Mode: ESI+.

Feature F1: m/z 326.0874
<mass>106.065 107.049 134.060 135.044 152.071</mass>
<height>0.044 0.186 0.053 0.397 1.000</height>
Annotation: Tentative composition C14H16NO8+. Observed at 184 s.
Peaks: 152.071 C8H10NO2+; 135.044 C8H7O2+; 134.060 C8H8NO+; 107.049 C7H7O+; 106.065 C7H8N+

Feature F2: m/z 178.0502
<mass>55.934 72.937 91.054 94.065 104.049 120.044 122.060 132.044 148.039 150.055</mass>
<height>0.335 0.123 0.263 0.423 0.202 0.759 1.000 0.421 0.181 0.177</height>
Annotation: The ion is C9H8NO3+. Observed at 186 s.
Peaks: 150.055 C8H8NO2+ loss of CO; 148.039 C8H6NO2+ loss of CH2O; 132.044 C8H6NO+ loss of CH2O2; 122.060 C7H8NO+ loss of C2O2; 120.044 C7H6NO+ loss of C2H2O2; 104.049 C7H6N+ loss of C2H2O3; 94.065 C6H8N+ loss of C3O3; 91.054 C7H7+ loss of C2HNO3

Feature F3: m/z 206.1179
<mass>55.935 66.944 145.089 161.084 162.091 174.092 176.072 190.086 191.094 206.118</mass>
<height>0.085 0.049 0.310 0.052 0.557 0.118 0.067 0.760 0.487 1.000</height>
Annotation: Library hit: Dehydrosalsolidine; C12H15NO2; [M+H]+; COc1cc2c(cc1OC)C(C)=NCC2. Belongs to Organoheterocyclic compounds / Dihydroisoquinolines. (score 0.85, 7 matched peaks). Observed at 190 s.
Peaks: 206.118 C12H16NO2+ (precursor); 191.094 C11H13NO2+•; 190.086 C11H12NO2+ loss of CH4; 174.092 C11H12NO+ loss of CH4O; 162.091 C10H12NO+ loss of C2H4O; 145.089 C10H11N+•

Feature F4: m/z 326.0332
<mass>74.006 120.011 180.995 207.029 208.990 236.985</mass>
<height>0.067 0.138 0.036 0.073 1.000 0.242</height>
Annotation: Likely formula C13H11NO7S ([M+H]+, ion C13H12NO7S+). Class: Carboxylic acids and derivatives. Observed at 191 s.
Peaks: 208.990 C9H5O4S+; 207.029 C10H7O5+; 120.011 C3H6NO2S+; 74.006 C2H4NS+
Structure candidates for C13H11NO7S [M+H]+, most likely first: NC(CSC1C(=O)C(=O)c2c(O)ccc(O)c2C1=O)C(=O)O (in silico): 0.11; not listed: 0.89

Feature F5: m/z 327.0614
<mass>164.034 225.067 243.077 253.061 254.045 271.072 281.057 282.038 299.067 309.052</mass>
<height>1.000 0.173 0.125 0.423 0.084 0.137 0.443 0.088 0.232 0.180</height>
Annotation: The ion is C16H11N2O6+. Observed at 192 s.
Peaks: 299.067 C15H11N2O5+ loss of CO; 281.057 C15H9N2O4+ loss of CH2O2; 271.072 C14H11N2O4+ loss of C2O2; 254.045 C14H8NO4+ loss of C2H3NO2; 253.061 C14H9N2O3+ loss of C2H2O3; 243.077 C13H11N2O3+ loss of C3O3; 225.067 C13H9N2O2+; 164.034 C8H6NO3+

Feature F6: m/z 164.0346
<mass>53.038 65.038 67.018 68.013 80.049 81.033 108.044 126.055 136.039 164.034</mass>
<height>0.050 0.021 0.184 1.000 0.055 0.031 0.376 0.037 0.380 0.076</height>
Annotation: The ion is C8H6NO3+. Observed at 193 s.
Peaks: 164.034 C8H6NO3+ (precursor); 136.039 C7H6NO2+ loss of CO; 108.044 C6H6NO+ loss of C2O2; 80.049 C5H6N+ loss of C3O3; 68.013 C3H2NO+ loss of C5H4O2; 67.018 C4H3O+ loss of C4H3NO2

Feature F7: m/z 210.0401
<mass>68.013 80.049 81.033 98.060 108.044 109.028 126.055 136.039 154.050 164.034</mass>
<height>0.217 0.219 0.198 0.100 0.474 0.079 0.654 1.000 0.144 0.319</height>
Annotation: Likely formula C9H7NO5 ([M+H]+, ion C9H8NO5+). Observed at 193 s.
Peaks: 164.034 C8H6NO3+ loss of CH2O2; 154.050 C7H8NO3+ loss of C2O2; 136.039 C7H6NO2+ loss of C2H2O3; 126.055 C6H8NO2+ loss of C3O3; 109.028 C6H5O2+; 108.044 C6H6NO+; 81.033 C5H5O+; 80.049 C5H6N+; 68.013 C3H2NO+

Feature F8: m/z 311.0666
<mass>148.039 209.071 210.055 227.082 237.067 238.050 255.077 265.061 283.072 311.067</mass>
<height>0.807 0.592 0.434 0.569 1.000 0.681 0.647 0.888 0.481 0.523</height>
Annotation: Likely formula C16H10N2O5 ([M+H]+, ion C16H11N2O5+). Observed at 194 s.
Peaks: 311.067 C16H11N2O5+ (precursor); 283.072 C15H11N2O4+ loss of CO; 265.061 C15H9N2O3+ loss of CH2O2; 255.077 C14H11N2O3+ loss of C2O2; 238.050 C14H8NO3+ loss of C2H3NO2; 237.067 C14H9N2O2+ loss of C2H2O3; 227.082 C13H11N2O2+ loss of C3O3; 210.055 C13H8NO2+; 209.071 C13H9N2O+; 148.039 C8H6NO2+

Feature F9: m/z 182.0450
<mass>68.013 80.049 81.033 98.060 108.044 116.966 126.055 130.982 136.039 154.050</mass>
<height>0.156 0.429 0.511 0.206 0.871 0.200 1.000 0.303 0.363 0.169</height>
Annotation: Likely formula C8H7NO4 ([M+H]+, ion C8H8NO4+). Observed at 194 s.
Peaks: 154.050 C7H8NO3+ loss of CO; 136.039 C7H6NO2+ loss of CH2O2; 126.055 C6H8NO2+ loss of C2O2; 108.044 C6H6NO+ loss of C2H2O3; 98.060 C5H8NO+ loss of C3O3; 81.033 C5H5O+; 80.049 C5H6N+; 68.013 C3H2NO+
Structure candidates for C8H7NO4 [M+H]+, most likely first: O=C1Nc2ccc(O)cc2OC1O: 0.23; not listed: 0.77

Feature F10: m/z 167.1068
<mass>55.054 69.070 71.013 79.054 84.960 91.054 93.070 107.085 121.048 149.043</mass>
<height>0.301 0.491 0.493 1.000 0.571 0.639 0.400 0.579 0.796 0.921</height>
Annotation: Likely formula C10H14O2 ([M+H]+, ion C10H15O2+). Observed at 194 s.
Peaks: 107.085 C8H11+ loss of C2H4O2; 93.070 C7H9+ loss of C3H6O2; 91.054 C7H7+ loss of C3H8O2; 79.054 C6H7+ loss of C4H8O2; 71.013 C3H3O2+ loss of C7H12; 69.070 C5H9+ loss of C5H6O2; 55.054 C4H7+
Structure candidates for C10H14O2 [M+H]+, most likely first: C=C(C)C1CC(=O)C2(C)OC2C1: 0.17; 4-methyl-6-oxaspiro[4.5]dec-7-en-9-one, CC1CCCC12CC(=O)C=CO2: 0.05; 8,8-dimethylbicyclo[3.2.1]octane-2,4-dione, CC1(C)C2CCC1C(=O)CC2=O: 0.05; Nepetalactone, CC1=COC(=O)C2C(C)CCC12: 0.03; not listed: 0.70

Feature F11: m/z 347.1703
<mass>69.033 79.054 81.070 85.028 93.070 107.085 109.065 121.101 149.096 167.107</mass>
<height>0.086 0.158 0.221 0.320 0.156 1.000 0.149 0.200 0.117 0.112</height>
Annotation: The ion is C16H27O8+. Observed at 195 s.
Peaks: 167.107 C10H15O2+; 149.096 C10H13O+; 121.101 C9H13+; 109.065 C7H9O+; 107.085 C8H11+; 93.070 C7H9+; 85.028 C4H5O2+; 81.070 C6H9+; 79.054 C6H7+; 69.033 C4H5O+

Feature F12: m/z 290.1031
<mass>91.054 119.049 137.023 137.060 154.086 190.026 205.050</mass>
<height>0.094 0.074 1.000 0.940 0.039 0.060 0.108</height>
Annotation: The ion is C15H16NO5+. Observed at 196 s.
Peaks: 205.050 C11H9O4+ loss of C4H7NO; 137.060 C8H9O2+; 137.023 C7H5O3+; 119.049 C8H7O+; 91.054 C7H7+

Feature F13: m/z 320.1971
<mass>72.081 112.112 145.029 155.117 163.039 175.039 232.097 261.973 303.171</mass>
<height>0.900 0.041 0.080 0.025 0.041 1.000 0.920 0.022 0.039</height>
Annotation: Likely formula C17H25N3O3 ([M+H]+, ion C17H26N3O3+). Observed at 198 s.
Peaks: 232.097 C13H14NO3+ loss of C4H12N2; 175.039 C10H7O3+; 163.039 C9H7O3+; 145.029 C9H5O2+; 112.112 C7H14N+; 72.081 C4H10N+
Structure candidates for C17H25N3O3 [M+H]+, most likely first: NCCCNCCCCNC(=O)C=Cc1ccc2c(c1)OCO2 (in silico): 0.16; not listed: 0.84

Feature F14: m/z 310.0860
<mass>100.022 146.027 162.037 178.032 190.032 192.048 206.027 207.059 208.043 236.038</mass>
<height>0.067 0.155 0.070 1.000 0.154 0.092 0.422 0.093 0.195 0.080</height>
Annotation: Likely formula C13H15N3O4S ([M+H]+, ion C13H16N3O4S+). Observed at 199 s.
Peaks: 236.038 C11H10NO3S+ loss of C2H6N2O; 208.043 C10H10NO2S+; 207.059 C10H11N2OS+; 206.027 C10H8NO2S+; 192.048 C10H10NOS+; 190.032 C10H8NOS+; 178.032 C9H8NOS+; 162.037 C9H8NS+; 146.027 C5H8NO2S+; 100.022 C4H6NS+

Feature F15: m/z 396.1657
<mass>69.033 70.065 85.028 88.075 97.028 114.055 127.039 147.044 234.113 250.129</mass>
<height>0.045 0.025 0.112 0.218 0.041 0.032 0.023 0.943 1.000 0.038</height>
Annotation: The ion is C19H26NO8+. Observed at 202 s.
Peaks: 234.113 C13H16NO3+; 147.044 C9H7O2+; 97.028 C5H5O2+; 88.075 C4H10NO+; 85.028 C4H5O2+; 69.033 C4H5O+

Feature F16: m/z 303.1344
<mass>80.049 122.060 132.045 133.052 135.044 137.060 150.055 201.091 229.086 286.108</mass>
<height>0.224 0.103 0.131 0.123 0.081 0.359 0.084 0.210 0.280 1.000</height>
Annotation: The ion is C16H19N2O4+. Observed at 204 s.
Peaks: 286.108 C16H16NO4+ loss of NH3; 229.086 C14H13O3+ loss of C2H6N2O; 201.091 C13H13O2+; 150.055 C8H8NO2+; 137.060 C8H9O2+; 135.044 C8H7O2+; 133.052 C8H7NO+•; 132.045 C8H6NO+; 122.060 C7H8NO+; 80.049 C5H6N+

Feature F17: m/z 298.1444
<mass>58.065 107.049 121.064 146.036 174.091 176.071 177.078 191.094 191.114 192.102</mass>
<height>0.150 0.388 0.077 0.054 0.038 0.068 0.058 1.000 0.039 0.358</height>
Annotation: Likely formula C18H20NO3 ([M]+, ion C18H20NO3+). Observed at 207 s.
Peaks: 192.102 C11H14NO2+; 191.094 C11H13NO2+•; 176.071 C10H10NO2+; 121.064 C8H9O+; 107.049 C7H7O+; 58.065 C3H8N+
Structure candidates for C18H20NO3 [M]+, most likely first: C[N+]1(C)C=Cc2cc(O)c(O)cc2C1Cc1ccc(O)cc1: 0.50; not listed: 0.50

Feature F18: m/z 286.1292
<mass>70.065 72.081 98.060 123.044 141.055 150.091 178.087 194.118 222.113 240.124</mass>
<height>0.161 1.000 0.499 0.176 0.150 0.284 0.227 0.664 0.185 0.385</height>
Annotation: The ion is C13H20NO6+. Observed at 208 s.
Peaks: 240.124 C12H18NO4+ loss of CH2O2; 222.113 C12H16NO3+ loss of CH2O2 + H2O; 194.118 C11H16NO2+ loss of C2H4O4; 178.087 C10H12NO2+; 150.091 C9H12NO+; 141.055 C7H9O3+; 123.044 C7H7O2+; 98.060 C5H8NO+; 72.081 C4H10N+; 70.065 C4H8N+

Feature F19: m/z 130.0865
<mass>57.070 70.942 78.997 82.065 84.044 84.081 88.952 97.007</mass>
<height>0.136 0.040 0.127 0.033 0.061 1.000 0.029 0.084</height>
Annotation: Likely formula C6H11NO2 ([M+H]+, ion C6H12NO2+). Class: Carboxylic acids and derivatives. Observed at 209 s.
Peaks: 84.081 C5H10N+ loss of CH2O2; 84.044 C4H6NO+ loss of C2H6O; 57.070 C4H9+ loss of C2H3NO2
Structure candidates for C6H11NO2 [M+H]+, most likely first: Pipecolic acid, O=C(O)C1CCCCN1: 0.23; N-Methyl-L-proline, CN1CCCC1C(=O)O: 0.04; not listed: 0.73

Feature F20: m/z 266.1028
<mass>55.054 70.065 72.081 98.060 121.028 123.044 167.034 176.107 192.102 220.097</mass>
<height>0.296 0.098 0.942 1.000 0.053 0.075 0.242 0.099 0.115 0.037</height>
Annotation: Likely formula C13H15NO5 ([M+H]+, ion C13H16NO5+). Observed at 213 s.
Peaks: 192.102 C11H14NO2+ loss of C2H2O3; 176.107 C11H14NO+ loss of C2H2O4; 167.034 C8H7O4+ loss of C5H9NO; 123.044 C7H7O2+; 121.028 C7H5O2+; 98.060 C5H8NO+; 72.081 C4H10N+; 70.065 C4H8N+; 55.054 C4H7+

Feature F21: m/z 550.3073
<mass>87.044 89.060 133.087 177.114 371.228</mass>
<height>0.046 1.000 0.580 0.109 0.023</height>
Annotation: Likely formula C22H44O14 ([M+NH4]+, ion C22H48NO14+). Class: Organooxygen compounds. Observed at 213 s.
Peaks: 133.087 C6H13O3+; 89.060 C4H9O2+; 87.044 C4H7O2+
Structure candidates for C22H44O14 [M+NH4]+, most likely first: OCCOCCOCCOCCOCCOCCOCCOCCOC1OC(CO)C(O)C(O)C1O (in silico): 0.20; not listed: 0.80

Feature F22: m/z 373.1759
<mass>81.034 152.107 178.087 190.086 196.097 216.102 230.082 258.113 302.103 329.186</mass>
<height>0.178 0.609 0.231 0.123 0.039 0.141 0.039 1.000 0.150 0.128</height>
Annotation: Likely formula C20H24N2O5 ([M+H]+, ion C20H25N2O5+). Observed at 215 s.
Peaks: 329.186 C19H25N2O3+ loss of CO2; 302.103 C16H16NO5+ loss of C4H9N; 258.113 C15H16NO3+; 216.102 C13H14NO2+; 190.086 C11H12NO2+; 178.087 C10H12NO2+; 152.107 C9H14NO+; 81.034 C5H5O+

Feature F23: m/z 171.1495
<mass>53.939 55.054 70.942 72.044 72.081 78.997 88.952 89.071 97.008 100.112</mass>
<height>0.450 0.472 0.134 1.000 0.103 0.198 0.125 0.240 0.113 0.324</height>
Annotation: Likely formula C9H18N2O ([M+H]+, ion C9H19N2O+). Observed at 219 s.
Peaks: 100.112 C6H14N+ loss of C3H5NO; 89.071 C3H9N2O+ loss of C6H10; 72.081 C4H10N+ loss of C5H9NO; 72.044 C3H6NO+ loss of C6H13N; 55.054 C4H7+
Structure candidates for C9H18N2O [M+H]+, most likely first: 3-Cyclohexyl-1,1-dimethylurea, CN(C)C(=O)NC1CCCCC1: 0.25; not listed: 0.75

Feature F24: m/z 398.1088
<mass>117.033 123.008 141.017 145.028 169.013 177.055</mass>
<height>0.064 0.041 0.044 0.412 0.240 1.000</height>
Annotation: Likely formula C17H16O10 ([M+NH4]+, ion C17H20NO10+). Class: Cinnamic acids and derivatives. Observed at 221 s.
Peaks: 177.055 C10H9O3+; 169.013 C7H5O5+; 145.028 C9H5O2+; 141.017 C6H5O4+; 117.033 C8H5O+
Structure candidates for C17H16O10 [M+NH4]+, most likely first: COc1cc(C=CC(=O)OC2C(O)C=C(C(=O)O)OC2C(=O)O)ccc1O (in silico): 0.16; not listed: 0.84

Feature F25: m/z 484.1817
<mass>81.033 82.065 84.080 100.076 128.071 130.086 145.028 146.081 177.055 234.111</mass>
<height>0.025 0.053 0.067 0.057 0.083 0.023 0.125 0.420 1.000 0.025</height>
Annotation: The ion is C22H30NO11+. Observed at 221 s.
Peaks: 177.055 C10H9O3+; 146.081 C6H12NO3+; 145.028 C9H5O2+; 128.071 C6H10NO2+; 100.076 C5H10NO+; 84.080 C5H10N+; 82.065 C5H8N+

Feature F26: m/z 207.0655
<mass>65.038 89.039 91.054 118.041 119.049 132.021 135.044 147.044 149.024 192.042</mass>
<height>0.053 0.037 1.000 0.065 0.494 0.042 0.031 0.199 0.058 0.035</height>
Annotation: The ion is C11H11O4+. Class: Cinnamic acids and derivatives. Observed at 222 s.
Peaks: 149.024 C8H5O3+ loss of C3H6O; 147.044 C9H7O2+ loss of C2H4O2; 119.049 C8H7O+ loss of C3H4O3; 91.054 C7H7+; 65.038 C5H5+

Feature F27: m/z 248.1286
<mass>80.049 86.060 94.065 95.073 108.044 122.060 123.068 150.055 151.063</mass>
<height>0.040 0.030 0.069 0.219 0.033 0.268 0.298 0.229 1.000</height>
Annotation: Likely formula C14H17NO3 ([M+H]+, ion C14H18NO3+). Observed at 223 s.
Peaks: 151.063 C8H9NO2+•; 150.055 C8H8NO2+ loss of C6H10O; 123.068 C7H9NO+•; 122.060 C7H8NO+; 94.065 C6H8N+; 80.049 C5H6N+
Structure candidates for C14H17NO3 [M+H]+, most likely first: Cc1ncc2c(c1O)C(C1CCCCC1=O)OC2: 0.28; C#CCOc1c(C)ncc2c1COC(C)(C)OC2: 0.05; not listed: 0.67

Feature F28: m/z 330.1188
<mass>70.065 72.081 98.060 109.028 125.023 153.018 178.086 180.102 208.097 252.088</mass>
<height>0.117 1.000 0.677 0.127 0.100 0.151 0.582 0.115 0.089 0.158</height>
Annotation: The ion is C14H20NO8+. Observed at 224 s.
Peaks: 208.097 C11H14NO3+; 180.102 C10H14NO2+; 178.086 C10H12NO2+; 153.018 C7H5O4+; 125.023 C6H5O3+; 109.028 C6H5O2+; 98.060 C5H8NO+; 72.081 C4H10N+; 70.065 C4H8N+

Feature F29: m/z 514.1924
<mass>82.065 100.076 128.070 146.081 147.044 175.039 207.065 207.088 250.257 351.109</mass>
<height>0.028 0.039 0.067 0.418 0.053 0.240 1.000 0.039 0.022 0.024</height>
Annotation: The ion is C23H32NO12+. Class: Cinnamic acids and derivatives. Observed at 225 s.
Peaks: 207.065 C11H11O4+; 175.039 C10H7O3+; 147.044 C9H7O2+; 146.081 C6H12NO3+; 128.070 C6H10NO2+

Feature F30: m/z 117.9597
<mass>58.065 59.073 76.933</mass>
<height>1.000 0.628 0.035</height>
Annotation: No confident match or formula. Observed at 226 s.

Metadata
Organism: Piper
Instrument: Orbitrap ID-X
Preparation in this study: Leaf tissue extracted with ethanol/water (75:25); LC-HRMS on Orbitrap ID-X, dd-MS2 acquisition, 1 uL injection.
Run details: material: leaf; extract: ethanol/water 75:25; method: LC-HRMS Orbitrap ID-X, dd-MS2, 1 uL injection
Title: Piper Plants LC-HRMS Screening
